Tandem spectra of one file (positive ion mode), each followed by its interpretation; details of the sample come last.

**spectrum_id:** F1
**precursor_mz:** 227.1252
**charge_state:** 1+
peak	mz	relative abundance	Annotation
1	84.960	171
2	114.066	999	C4H8N3O+ loss of C4H7N3O
3	125.986	35
4	136.051	72	C6H6N3O+ loss of C2H9N3O
5	143.997	24
6	150.066	50	C7H8N3O+ loss of CH7N3O
7	168.077	125	C7H10N3O2+ loss of CH5N3
8	182.092	89
9	196.072	53
Result: Composition C8H15N6O2+; not identified further. Retention time: 1.6 min.

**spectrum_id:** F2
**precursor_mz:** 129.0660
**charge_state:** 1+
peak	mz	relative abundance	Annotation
1	70.066	32
2	83.061	999	C4H7N2+ loss of CH2O2
3	84.045	128	C4H6NO+ loss of CH3NO
4	84.064	24
5	84.081	42
6	129.066	373	precursor
Result: Composition C5H9N2O2+; not identified further. Likely class: Carboxylic acids and derivatives. Retention time: 1.6 min.
Candidates, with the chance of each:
  Glutamine, NC(=O)CCC(N)C(=O)O as [M+H-H2O]+: 0.30
  2-Amino-4-cyanobutanoic acid, N#CCCC(N)C(=O)O as [M+H]+: 0.17
  5-amino-3,4-dihydro-2H-pyrrole-2-carboxylic acid, NC1=NC(C(=O)O)CC1 as [M+H]+: 0.06
  something else: 0.47

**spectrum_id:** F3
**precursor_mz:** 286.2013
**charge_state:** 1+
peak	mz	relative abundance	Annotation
1	60.082	78	C3H10N+
2	85.029	999	C4H5O2+
3	97.102	44	C7H13+ loss of C8H15NO4
4	125.096	22
5	144.102	21
6	226.082	36
7	227.128	109
8	286.201	541	precursor
Result: Composition C15H28NO4+; not identified further. Likely class: Fatty Acyls. Retention time: 1.7 min.

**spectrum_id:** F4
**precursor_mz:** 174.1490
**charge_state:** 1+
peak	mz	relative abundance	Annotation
1	58.066	136	C3H8N+ loss of C6H12O2
2	59.050	32	C3H7O+ loss of C6H13NO
3	70.066	102	C4H8N+ loss of C5H12O2
4	74.061	213	C3H8NO+ loss of C6H12O
5	81.070	21	C6H9+ loss of C3H11NO2
6	86.097	144	C5H12N+ loss of C4H8O2
7	88.022	80
8	98.097	201	C6H12N+ loss of C3H8O2
9	113.071	68
10	114.055	76
11	114.066	108
12	114.091	51	C6H12NO+ loss of C3H8O
13	116.071	28
14	116.107	44	C6H14NO+ loss of C3H6O
15	123.117	28
16	128.071	246
17	130.032	73
18	132.102	34	C6H14NO2+ loss of C3H6
19	141.066	167
20	142.069	30
21	156.138	301	C9H18NO+ loss of H2O
22	174.149	999	precursor
Result: Composition C9H20NO2+; not identified further. Retention time: 1.7 min.

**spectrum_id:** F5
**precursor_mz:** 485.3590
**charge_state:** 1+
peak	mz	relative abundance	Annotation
1	53.929	42
2	81.071	43	C6H9+
3	84.081	98	C5H10N+
4	102.092	918	C5H12NO+
5	123.117	79	C9H15+
6	128.107	72	C7H14NO+
7	184.169	467	C11H22NO+
8	202.107	65
9	302.196	97
10	385.269	68
11	485.358	999	precursor
Result: Ion C26H49N2O6+, likely [M+H]+ of C26H48N2O6; structure open. Retention time: 1.6 min.
Candidates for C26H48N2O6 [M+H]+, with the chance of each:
  CC1(C)CC(OC(=O)CCC(=O)OC2CC(C)(C)N(CCO)C(C)(C)C2)CC(C)(C)N1CCO: 0.49
  CCON1C(C)(C)CC(OC(=O)CCC(=O)OC2CC(C)(C)N(OCC)C(C)(C)C2)CC1(C)C: 0.05
  something else: 0.46

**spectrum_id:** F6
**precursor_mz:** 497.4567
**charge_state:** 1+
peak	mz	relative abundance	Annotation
1	55.055	63	C4H7+
2	57.071	892	C4H9+
3	60.947	55
4	67.025	53
5	71.086	999	C5H11+
6	73.029	80	C3H5O2+
7	83.050	69	C5H7O+
8	85.102	767	C6H13+
9	92.023	253
10	99.117	60	C7H15+
11	101.060	446	C5H9O2+
12	111.045	417	C6H7O2+
13	120.130	60
14	129.055	587	C6H9O3+
15	133.086	66
16	147.065	363	C6H11O4+
17	297.244	113	C18H33O3+
18	311.259	97	C19H35O3+ loss of C12H26O
19	326.881	66
20	402.019	62
21	437.415	65
Result: Composition C31H61O4+; not identified further. Retention time: 1.2 min.

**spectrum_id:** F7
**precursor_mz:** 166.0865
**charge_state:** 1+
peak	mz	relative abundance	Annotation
1	84.960	228
2	102.055	23
3	103.055	36	C8H7+ loss of CH5NO2
4	120.081	999	C8H10N+ loss of CH2O2
5	121.084	37
6	131.049	36	C9H7O+ loss of H2O + NH3
7	166.085	74	precursor
Result: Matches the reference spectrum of Phenylalanine. Formula C9H11NO2, ion [M+H]+, structure NC(Cc1ccccc1)C(=O)O. Class: Organic acids and derivatives / Carboxylic acids and derivatives. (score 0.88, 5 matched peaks). Retention time: 1.6 min.

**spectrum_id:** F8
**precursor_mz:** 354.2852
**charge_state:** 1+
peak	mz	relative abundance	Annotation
1	57.071	28
2	59.050	222	C3H7O+
3	87.045	116	C4H7O2+
4	89.060	28
5	101.097	33
6	103.076	999	C5H11O2+
7	119.070	45	C5H11O3+
8	163.133	41	C8H19O3+ loss of C9H21NO3
9	175.133	63	C9H19O3+ loss of C8H21NO3
10	195.036	33
11	354.284	48	precursor
Result: Ion C17H40NO6+, likely [M+NH4]+ of C17H36O6; structure open. Likely class: Organooxygen compounds. Retention time: 1.1 min.
Candidates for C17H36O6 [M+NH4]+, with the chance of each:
  CCCCOCCOCCOCOCCOCCOCCCC: 0.42
  something else: 0.58

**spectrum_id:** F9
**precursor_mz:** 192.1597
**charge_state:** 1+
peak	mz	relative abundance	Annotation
1	59.050	63	C3H7O+ loss of C6H15NO2
2	69.071	17
3	70.066	16
4	81.071	23	C6H9+ loss of C3H13NO3
5	98.097	268	C6H12N+ loss of C3H10O3
6	114.092	29	C6H12NO+ loss of C3H10O2
7	116.107	99	C6H14NO+ loss of C3H8O2
8	118.086	17
9	138.128	17	C9H16N+ loss of 3 H2O
10	156.138	181	C9H18NO+ loss of 2 H2O
11	174.149	693	C9H20NO2+ loss of H2O
12	175.152	14
13	192.160	999	precursor
Result: Neutral formula C9H21NO3 ([M+H]+); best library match Triisopropanolamine, SMILES CC(O)CN(CC(C)O)CC(C)O. Isomers are not excluded. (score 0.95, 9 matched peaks). Retention time: 1.6 min.

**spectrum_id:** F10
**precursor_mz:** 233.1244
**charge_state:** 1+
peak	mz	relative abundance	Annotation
1	58.066	29	C3H8N+ loss of C5H9N3O4
2	60.056	29
3	70.066	226	C4H8N+ loss of C4H9N3O4
4	71.050	75	C4H7O+ loss of C4H10N4O3
5	76.040	65	C2H6NO2+ loss of C6H11N3O2
6	85.029	267	C4H5O2+ loss of C4H12N4O2
7	112.087	135	C5H10N3+ loss of C3H7NO4
8	113.071	26	C5H9N2O+ loss of C3H8N2O3
9	114.055	103	C5H8NO2+ loss of C3H9N3O2
10	114.067	27	C4H8N3O+ loss of C4H9NO3
11	128.071	295	C6H10NO2+ loss of C2H7N3O2
12	130.098	24	C5H12N3O+ loss of C3H5NO3
13	132.029	23	C4H6NO4+ loss of C4H11N3
14	141.066	75	C6H9N2O2+ loss of C2H8N2O2
15	146.081	79	C6H12NO3+ loss of C2H5N3O
16	170.093	57	C7H12N3O2+ loss of CH5NO2
17	173.081	29
18	173.093	47	C7H13N2O3+ loss of CH4N2O
19	174.076	241	C7H12NO4+ loss of CH5N3
20	201.099	40	C7H13N4O3+ loss of CH4O
21	216.098	94	C8H14N3O4+ loss of NH3
22	233.125	999	precursor
Result: Ion C8H17N4O4+, likely [M+H]+ of C8H16N4O4; structure open. Likely class: Carboxylic acids and derivatives. Retention time: 1.6 min.
Candidates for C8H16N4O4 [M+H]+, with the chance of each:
  COC(=O)NC(CCCN=C(N)N)C(=O)O: 0.23
  NC(N)=NCCCC(NC(=O)CO)C(=O)O: 0.03
  something else: 0.74

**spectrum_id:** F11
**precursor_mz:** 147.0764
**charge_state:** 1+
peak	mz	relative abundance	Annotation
1	60.082	29
2	70.066	27
3	84.045	999	C4H6NO+ loss of CH5NO2
4	84.081	51
5	85.048	27
6	86.097	34
7	87.045	67
8	100.076	27
9	101.071	62	C4H9N2O+ loss of CH2O2
10	102.055	52	C4H8NO2+ loss of CH3NO
11	104.071	28
12	123.965	29
13	128.107	22
14	130.050	796	C5H8NO3+ loss of NH3
15	130.087	27
16	147.076	53	precursor
Result: Level 2: Glutamine | C5H10N2O3 | [M+H]+ | NC(=O)CCC(N)C(=O)O Regioisomers cannot be ruled out by MS2. Class: Carboxylic acids and derivatives. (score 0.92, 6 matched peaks). Retention time: 1.6 min.

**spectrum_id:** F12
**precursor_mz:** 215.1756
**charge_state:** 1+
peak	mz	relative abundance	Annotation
1	58.066	592	C3H8N+ loss of C8H15NO2
2	72.081	28	C4H10N+ loss of C7H13NO2
3	97.005	22
4	99.081	28	C6H11O+ loss of C5H12N2O
5	110.060	31	C6H8NO+ loss of C5H15NO
6	116.071	18
7	123.117	143	C9H15+ loss of C2H8N2O2
8	136.051	42
9	140.143	37	C9H18N+ loss of C2H5NO2
10	142.086	701	C7H12NO2+ loss of C4H11N
11	143.090	15
12	168.077	89
13	169.081	24
14	198.149	21
15	215.175	999	precursor
Result: Ion C11H23N2O2+, likely [M+H]+ of C11H22N2O2; structure open. Retention time: 1.6 min.
Candidates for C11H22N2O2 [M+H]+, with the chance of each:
  methyl N-(2,2,6,6-tetramethylpiperidin-4-yl)carbamate, COC(=O)NC1CC(C)(C)NC(C)(C)C1: 0.21
  2-hydroxy-N-(2,2,6,6-tetramethylpiperidin-4-yl)acetamide, CC1(C)CC(NC(=O)CO)CC(C)(C)N1: 0.10
  2-[(2,2,6,6-tetramethylpiperidin-4-yl)amino]acetic acid, CC1(C)CC(NCC(=O)O)CC(C)(C)N1: 0.04
  something else: 0.65

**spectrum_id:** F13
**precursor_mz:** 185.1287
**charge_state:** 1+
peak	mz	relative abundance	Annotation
1	84.960	40
2	98.061	86	C5H8NO+ loss of C4H9NO
3	100.076	68	C5H10NO+ loss of C4H7NO
4	125.108	240	C7H13N2+ loss of C2H4O2
5	126.091	999	C7H12NO+ loss of C2H5NO
6	127.095	25
7	143.118	147	C7H15N2O+ loss of C2H2O
8	185.128	218	precursor
Result: Composition C9H17N2O2+; not identified further. Retention time: 1.6 min.

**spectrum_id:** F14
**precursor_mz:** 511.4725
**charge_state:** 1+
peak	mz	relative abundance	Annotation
1	57.071	754	C4H9+
2	71.086	999	C5H11+
3	73.029	53	C3H5O2+
4	85.102	623	C6H13+
5	89.060	58
6	92.019	83
7	92.024	108
8	99.117	63	C7H15+
9	101.060	366	C5H9O2+
10	111.044	362	C6H7O2+
11	120.129	49
12	129.055	326	C6H9O3+
13	137.936	46
14	147.066	111	C6H11O4+
15	166.167	48
16	169.008	45
17	311.258	232
18	313.205	48
19	329.268	71
20	339.734	47
21	427.283	60
Result: Composition C32H63O4+; not identified further. Likely class: Fatty Acyls. Retention time: 1.3 min.

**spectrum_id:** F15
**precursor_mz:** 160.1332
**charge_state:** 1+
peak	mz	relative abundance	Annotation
1	58.066	44	C3H8N+ loss of C5H10O2
2	72.045	226	C3H6NO+ loss of C5H12O
3	72.082	43	C4H10N+ loss of C4H8O2
4	84.081	999	C5H10N+ loss of C3H8O2
5	92.018	21
6	92.024	45
7	98.985	25
8	142.098	44
9	142.123	952	C8H16NO+ loss of H2O
10	143.126	27
Result: Composition C8H18NO2+; not identified further. Retention time: 1.3 min.

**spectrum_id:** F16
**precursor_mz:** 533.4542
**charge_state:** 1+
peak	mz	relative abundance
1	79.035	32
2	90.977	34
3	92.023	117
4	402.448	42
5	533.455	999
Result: Ion C32H62NaO4+, likely [M+Na]+ of C32H62O4; structure open. Likely class: Fatty Acyls. This ion alone may not settle the call. Retention time: 1.0 min.

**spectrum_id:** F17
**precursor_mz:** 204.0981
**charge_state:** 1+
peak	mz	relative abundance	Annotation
1	58.066	34
2	60.082	38
3	72.045	99	C3H6NO+ loss of C4H8N2O3
4	85.029	259	C4H5O2+ loss of C3H9N3O2
5	101.071	65	C4H9N2O+ loss of C3H5NO3
6	102.055	28
7	104.071	248	C4H10NO2+ loss of C3H4N2O2
8	112.051	102	C4H6N3O+ loss of C3H8O3
9	128.082	34
10	140.045	43	C5H6N3O2+ loss of C2H8O2
11	143.081	62	C6H11N2O2+ loss of CH3NO2
12	145.049	36
13	146.060	29
14	172.072	999	C6H10N3O3+ loss of CH4O
15	173.076	22
16	188.070	46
17	204.098	311	precursor
Result: Composition C7H14N3O4+; not identified further. Likely class: Carboxylic acids and derivatives. Retention time: 1.6 min.

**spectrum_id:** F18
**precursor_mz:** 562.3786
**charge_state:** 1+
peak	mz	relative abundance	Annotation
1	59.050	366	C3H7O+
2	73.029	82	C3H5O2+
3	87.045	232	C4H7O2+
4	89.060	999	C4H9O2+
5	90.063	23
6	101.060	116	C5H9O2+
7	103.039	91	C4H7O3+
8	103.076	181	C5H11O2+
9	114.067	154
10	133.086	445	C6H13O3+
11	147.102	190	C7H15O3+
12	161.118	22
13	177.112	163
14	191.128	42	C9H19O4+
15	446.014	23
16	544.375	34
17	545.354	98	C25H53O12+ loss of NH3
18	562.379	95	precursor
Result: Ion C25H56NO12+, likely [M+NH4]+ of C25H52O12; structure open. Likely class: Organooxygen compounds. Retention time: 1.7 min.
Candidates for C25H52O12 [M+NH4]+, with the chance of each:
  CC(C)OCCOCCOCCOCCOCCOCCOCCOCCOCCOCCOCCO: 0.06
  CCOCCOCCOCCOCCOCCOCCOCCOCCOCCOCCOCCOC: 0.05
  CC(COCCOCCOCCOCCOCCO)OCC(C)OCC(C)OCCOCCOCCO (in silico): 0.04
  something else: 0.85

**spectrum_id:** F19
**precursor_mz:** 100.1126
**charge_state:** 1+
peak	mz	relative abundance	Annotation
1	55.055	226	C4H7+ loss of C2H7N
2	59.050	843
3	60.045	43
4	83.086	999	C6H11+ loss of NH3
5	84.090	41
6	100.113	274	precursor
Result: Composition C6H14N+; not identified further. Retention time: 1.2 min.

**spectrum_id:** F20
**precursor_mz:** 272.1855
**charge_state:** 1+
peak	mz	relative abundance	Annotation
1	58.066	513	C3H8N+
2	60.082	52	C3H10N+
3	76.076	37
4	81.071	56	C6H9+ loss of C8H17NO4
5	84.081	43	C5H10N+ loss of C9H16O4
6	85.029	939	C4H5O2+ loss of C10H21NO2
7	111.081	112	C7H11O+ loss of C7H15NO3
8	119.061	96
9	123.117	151	C9H15+ loss of C5H11NO4
10	128.071	128	C6H10NO2+ loss of C8H16O2
11	129.091	44	C7H13O2+ loss of C7H13NO2
12	136.048	58
13	140.107	68	C8H14NO+ loss of C6H12O3
14	140.143	68	C9H18N+ loss of C5H8O4
15	150.066	79
16	154.032	95
17	159.028	41
18	168.076	39
19	194.056	47
20	213.112	243	C11H17O4+ loss of C3H9N
21	226.082	133
22	272.185	999	precursor
Result: Fragments are those of a acylcarnitine. Mass fits CAR 7:1, C14H25NO4, as [M+H]+. The chain is known only by its carbons and double bonds. Retention time: 1.7 min.

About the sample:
Source: Homo sapiens
MS platform: Q-Exactive MS
Study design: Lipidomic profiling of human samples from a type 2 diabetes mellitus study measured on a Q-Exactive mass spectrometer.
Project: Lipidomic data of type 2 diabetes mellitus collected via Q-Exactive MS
Tags: metabolomics
Accession: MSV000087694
